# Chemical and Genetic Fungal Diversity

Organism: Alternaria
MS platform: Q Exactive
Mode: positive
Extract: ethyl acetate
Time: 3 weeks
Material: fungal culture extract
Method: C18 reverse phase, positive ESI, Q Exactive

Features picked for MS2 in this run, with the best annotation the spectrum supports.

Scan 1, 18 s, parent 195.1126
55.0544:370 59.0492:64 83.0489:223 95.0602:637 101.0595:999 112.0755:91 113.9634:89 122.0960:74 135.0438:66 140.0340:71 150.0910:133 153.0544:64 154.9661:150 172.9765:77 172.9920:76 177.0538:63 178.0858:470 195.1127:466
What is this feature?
Best ion formula, uncertain: C10H15N2O2+.
Peak formulas, by exact mass: 55.0544 = C4H7+ | 59.0492 = C3H7O+ | 83.0489 = C5H7O+ | 95.0602 = C5H7N2+ | 101.0595 = C5H9O2+ | 112.0755 = C6H10NO+ | 122.0960 = C8H12N+ | 135.0438 = C8H7O2+ | 150.0910 = C9H12NO+ | 178.0858 = C10H12NO2+ | 195.1127 = precursor

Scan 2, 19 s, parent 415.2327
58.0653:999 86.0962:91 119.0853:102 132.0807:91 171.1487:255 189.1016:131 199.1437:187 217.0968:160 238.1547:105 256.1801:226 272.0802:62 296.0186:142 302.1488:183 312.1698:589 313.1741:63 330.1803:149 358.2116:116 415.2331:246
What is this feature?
Tentative: Tentoxin (C22H30N4O4, [M+H]+), CC(C)CC1NC(=O)C(C)N(C)C(=O)CNC(=O)C(=Cc2ccccc2)N(C)C1=O, or a close isomer.
Peak formulas, by exact mass: 58.0653 = C3H8N+ | 86.0962 = C5H12N+ | 132.0807 = C9H10N+ | 171.1487 = C9H19N2O+ | 189.1016 = C11H13N2O+ | 199.1437 = C10H19N2O2+ | 217.0968 = C12H13N2O2+ | 238.1547 = C12H20N3O2+ | 256.1801 = C16H22N3+ | 312.1698 = C18H22N3O2+ | 330.1803 = C18H24N3O3+ | 358.2116 = C20H28N3O3+ | 415.2331 = precursor

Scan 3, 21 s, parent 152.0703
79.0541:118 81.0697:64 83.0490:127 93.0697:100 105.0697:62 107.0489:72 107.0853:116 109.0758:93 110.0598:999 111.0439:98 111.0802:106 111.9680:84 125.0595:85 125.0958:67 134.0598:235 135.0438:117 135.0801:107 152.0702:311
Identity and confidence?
Ion formula C8H10NO2+; adduct and structure open.
Peak formulas, by exact mass: 79.0541 = C6H7+ | 81.0697 = C6H9+ | 83.0490 = C5H7O+ | 93.0697 = C7H9+ | 107.0489 = C7H7O+ | 110.0598 = C6H8NO+ | 111.0439 = C6H7O2+ | 125.0595 = C7H9O2+ | 134.0598 = C8H8NO+ | 135.0438 = C8H7O2+ | 152.0702 = precursor
